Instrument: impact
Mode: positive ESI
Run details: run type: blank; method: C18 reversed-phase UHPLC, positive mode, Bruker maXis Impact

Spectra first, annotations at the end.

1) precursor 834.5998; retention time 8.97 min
pic 146.982 / 10
pic 184.074 / 100
pic 208.000 / 14 = C5H7NO6P+
pic 649.519 / 14
pic 651.536 / 32
pic 652.538 / 9
pic 653.551 / 19
pic 773.510 / 9
pic 832.586 / 12
pic 834.600 / 11 = C48H85NO8P+ (precursor)
2) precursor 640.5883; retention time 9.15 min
pic 255.233 / 34 = C16H31O2+
pic 256.236 / 6
pic 283.264 / 100 = C18H35O2+
pic 284.268 / 20
pic 285.272 / 2
pic 311.296 / 34 = C20H39O2+
pic 312.299 / 7
pic 640.589 / 35 = C39H78NO5+ (precursor)
3) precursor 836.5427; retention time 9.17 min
pic 146.982 / 6
pic 184.074 / 100 = C5H15NO4P+
pic 207.999 / 12 = C5H7NO6P+
pic 651.534 / 21
pic 652.536 / 9
pic 653.550 / 22 = C43H73O4+
pic 654.555 / 9
pic 655.561 / 6
pic 833.584 / 5
pic 834.597 / 8
4) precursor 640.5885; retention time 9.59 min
pic 255.233 / 35 = C16H31O2+
pic 256.236 / 6
pic 283.264 / 100 = C18H35O2+
pic 284.268 / 19
pic 311.296 / 34 = C20H39O2+
pic 312.299 / 8
pic 640.589 / 31 = C39H78NO5+ (precursor)
5) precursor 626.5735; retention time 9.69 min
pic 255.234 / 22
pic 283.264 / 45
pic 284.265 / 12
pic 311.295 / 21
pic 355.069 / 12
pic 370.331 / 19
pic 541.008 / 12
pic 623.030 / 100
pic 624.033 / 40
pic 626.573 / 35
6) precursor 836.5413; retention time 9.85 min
pic 184.074 / 100
pic 185.078 / 6
pic 207.998 / 13
pic 341.309 / 7
pic 651.536 / 25
pic 652.539 / 13
pic 653.550 / 29 = C43H73O4+
pic 654.557 / 10
pic 655.567 / 28 = C43H75O4+
pic 656.572 / 8
7) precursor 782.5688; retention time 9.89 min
pic 86.097 / 3
pic 146.982 / 13 = C2H5NaO4P+
pic 184.074 / 100
pic 185.077 / 3
pic 577.523 / 3
pic 599.502 / 6
pic 600.504 / 3
pic 723.493 / 7 = C39H73NaO8P+
pic 724.497 / 3
pic 782.566 / 12 = C42H82NNaO8P+ (precursor)
8) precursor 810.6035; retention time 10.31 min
pic 146.982 / 8
pic 184.074 / 100
pic 207.998 / 11
pic 341.309 / 6
pic 625.516 / 8
pic 627.533 / 9 = C41H71O4+
pic 629.547 / 6
pic 749.508 / 6
pic 808.578 / 10
pic 810.601 / 8 = C46H85NO8P+ (precursor)
9) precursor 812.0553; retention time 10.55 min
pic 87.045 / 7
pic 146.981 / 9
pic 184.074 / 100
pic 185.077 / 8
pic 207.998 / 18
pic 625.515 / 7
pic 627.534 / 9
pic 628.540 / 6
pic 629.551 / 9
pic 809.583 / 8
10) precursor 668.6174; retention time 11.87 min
pic 90.976 / 6
pic 226.953 / 13
pic 283.265 / 100 = C18H35O2+
pic 284.269 / 20
pic 309.280 / 10 = C20H37O2+
pic 311.295 / 74 = C20H39O2+
pic 312.301 / 16
pic 666.605 / 9
pic 666.778 / 6
pic 668.618 / 32 = C41H82NO5+ (precursor)
11) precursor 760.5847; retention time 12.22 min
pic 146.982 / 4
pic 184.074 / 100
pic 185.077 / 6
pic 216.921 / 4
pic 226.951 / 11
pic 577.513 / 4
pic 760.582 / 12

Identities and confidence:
1 (834.5998): Lipid PC 40:6 (C48H84NO8P, [M+H]+); chains and positions are not fixed.
2 (640.5883): Tentative composition C39H78NO5+.
3 (836.5427): C46H79NO10P+; most likely C46H78NO10P as [M+H]+. No structure assigned. Class: Glycerophospholipids.
4 (640.5885): Tentative composition C39H78NO5+.
5 (626.5735): No confident match or formula.
6 (836.5413): C46H79NO10P+; most likely C46H78NO10P as [M+H]+. No structure assigned. Class: Glycerophospholipids.
7 (782.5688): The ion is C42H82NNaO8P+. Class: Glycerophospholipids.
8 (810.6035): C46H85NO8P+; most likely C46H84NO8P as [M+H]+. No structure assigned. Class: Glycerophospholipids.
9 (812.0553): Unassigned.
10 (668.6174): Tentative composition C41H82NO5+.
11 (760.5847): C42H83NO8P+; most likely C42H82NO8P as [M+H]+. No structure assigned. Class: Glycerophospholipids.
